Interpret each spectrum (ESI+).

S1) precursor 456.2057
97.033 4
112.041 5 C5H6NO2+
116.105 3
127.037 5
132.067 3
132.105 12
137.046 14
143.045 3
144.100 7
145.048 5 C6H9O4+
159.031 4
164.109 8
202.061 4
210.112 22 C11H16NO3+
211.065 4
211.120 3
212.128 15 C11H18NO3+
220.057 3
220.081 4 C8H14NO6+
230.138 68 C11H20NO4+
231.137 10 C15H19O2+
233.042 3
248.152 9
258.133 53 C12H20NO5+
259.136 7
260.144 4
270.101 3
276.143 100 C12H22NO6+
277.148 12
278.143 3
281.068 3
327.074 18
392.189 9 C17H30NO9+
420.189 4
438.190 7
439.209 3
Which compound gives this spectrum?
C18H34NO12+; most likely C18H33NO12 as [M+H]+. No structure assigned. Eluted at 0.4 min.
Structure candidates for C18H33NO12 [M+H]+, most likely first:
- CC(C)CC(NCC1(O)OCC(O)C(OC2OC(CO)C(O)C(O)C2O)C1O)C(=O)O 10%
- none of these 90%

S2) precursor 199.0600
95.049 4
97.031 8
108.019 2
110.035 2
111.046 2
121.029 3 C7H5O2+
123.046 3
125.025 46 C6H5O3+
126.026 4
138.033 5
139.037 3 C7H7O3+
140.047 100
141.052 8
151.040 13
166.027 6
181.049 8 C9H9O4+
What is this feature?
Tentative: Syringic acid (C9H10O5, [M+H]+), O(C)c1cc(C(=O)O)cc(OC)c1O, or a close isomer. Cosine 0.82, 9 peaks. Eluted at 2.5 min.

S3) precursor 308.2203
109.065 3 C7H9O+
109.105 2
122.060 3
123.052 2
131.090 2
136.077 6
137.092 2
145.098 2
151.041 2
171.081 2
178.125 3
179.081 2
179.129 12
180.029 2
180.055 2
180.134 2
190.068 3
192.138 5 C12H18NO+
193.075 2
195.069 2
195.094 1
201.160 2
206.152 2
208.134 2
234.179 2
243.180 1
262.215 9 C17H28NO+
263.221 2
272.191 2
290.211 72 C18H28NO2+
291.215 12
292.103 2
292.221 2
308.222 100 C18H30NO3+ precursor
Identity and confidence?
C18H30NO3+; most likely C18H29NO3 as [M+H]+. No structure assigned. Eluted at 4.0 min.

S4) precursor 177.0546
112.050 3
121.029 41 C7H5O2+
122.033 5
149.024 100 C8H5O3+
150.028 13
167.034 3
175.029 2
Annotation?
Composition C10H9O3+; not identified further. Eluted at 4.9 min.
Structure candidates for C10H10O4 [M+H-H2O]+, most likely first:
- Monoethyl phthalate, CCOC(=O)c1ccccc1C(=O)O 35%
- none of these 65%

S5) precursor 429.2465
101.063 19
102.055 2
111.044 39 C6H7O2+
129.055 38 C6H9O3+
145.101 2
147.064 21 C6H11O4+
151.114 4
169.126 3
179.109 9
180.111 3
184.076 4
197.118 18 C11H17O3+
215.127 100 C11H19O4+
216.133 13
217.136 3
233.134 3
283.188 9 C16H27O4+
284.194 5
301.151 4
301.199 21 C16H29O5+
302.200 6
426.348 5
427.287 3
427.355 7
429.244 28 C22H37O8+ precursor
What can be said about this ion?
Composition C22H37O8+; not identified further. Eluted at 6.0 min.

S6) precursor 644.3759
122.061 9 C7H8NO+
128.070 2
134.059 2
140.070 8 C7H10NO2+
152.071 6 C8H10NO2+
170.082 4 C8H12NO3+
188.092 47 C8H14NO4+
202.026 2
206.102 8 C8H16NO5+
220.039 10
250.054 3
276.061 4
294.068 7
295.077 3
299.270 7
300.281 2
341.160 2
341.303 100 C21H41O3+
342.306 25
343.304 4
365.134 18
366.138 3
542.262 2
542.320 9
543.324 4
560.334 15 C28H51NO8P+
561.330 5
590.351 3
644.371 2 C29H59NO12P+ precursor
Annotation?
C29H59NO12P+; most likely C29H58NO12P as [M+H]+. No structure assigned. Eluted at 6.2 min.
Structure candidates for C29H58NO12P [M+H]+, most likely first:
- CCCCCCCCCCCCCCCCCC(=O)OCC(O)COP(=O)(O)OCCNCC1(O)OCC(O)C(O)C1O 32%
- CCCCCCCCCCCCCCCCCC(=O)OC(CO)COP(=O)(O)OCCNCC1(O)OCC(O)C(O)C1O 17%
- none of these 51%

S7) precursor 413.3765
95.087 17
105.069 16 C8H9+
107.085 13 C8H11+
109.092 14
109.103 17
119.086 16 C9H11+
121.102 21 C9H13+
123.118 17 C9H15+
131.088 15
133.102 44 C10H13+
135.120 17
145.105 33
147.119 40
149.132 14 C11H17+
157.102 19 C12H13+
159.117 100 C12H15+
160.121 14
161.132 33 C12H17+
171.116 12 C13H15+
173.132 35 C13H17+
175.146 12 C13H19+
177.129 11
185.133 24 C14H17+
187.153 18
191.140 12
199.151 33
201.163 26 C15H21+
213.167 33
214.169 15
215.182 21
227.180 21 C17H23+
241.191 21
255.208 22
395.363 77 C29H47+
396.372 17
413.375 36 C29H49O+ precursor
Annotation?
Composition C29H49O+; not identified further. Eluted at 6.7 min.

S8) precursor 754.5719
184.074 100
185.084 3
358.312 2
365.131 11
366.136 2
413.265 6
414.259 2
613.549 16
614.560 8 C37H77NO3P+
751.531 2
What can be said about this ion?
Composition C43H81NO7P+; not identified further. Eluted at 8.2 min.

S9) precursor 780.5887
146.982 3
184.074 100
185.075 3
389.334 2
393.295 11
413.263 11
639.572 5 C43H75O3+
640.574 3
What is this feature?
Composition C45H83NO7P+; not identified further. Eluted at 8.3 min.

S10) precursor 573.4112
317.172 100 C17H26NaO4+
318.177 16
319.183 4
571.400 2
571.450 2
573.411 11 C33H58NaO6+ precursor
Best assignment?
C33H58NaO6+; most likely C33H58O6 as [M+Na]+. No structure assigned. Eluted at 8.5 min.

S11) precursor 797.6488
123.118 2 C9H15+
132.103 2 C6H14NO2+
132.983 2
175.151 2
177.024 2
184.071 8 C5H15NO4P+
185.079 4
219.105 2
226.943 2
311.298 2
417.188 2
418.244 2
475.375 2
511.146 2
511.346 2
515.366 3
517.354 2
539.338 2
541.474 2 C33H66O3P+
557.330 2
643.498 2
725.574 2
726.614 2 C43H85NO5P+
733.609 2
734.608 8
795.571 5
795.620 5
797.651 100 C46H90N2O6P+ precursor
Identity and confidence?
Precursor ion composition C46H90N2O6P+; no structure assigned. Eluted at 10.6 min.

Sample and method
Source given for the study: animalia
Mass spectrometer: maXis
Preparation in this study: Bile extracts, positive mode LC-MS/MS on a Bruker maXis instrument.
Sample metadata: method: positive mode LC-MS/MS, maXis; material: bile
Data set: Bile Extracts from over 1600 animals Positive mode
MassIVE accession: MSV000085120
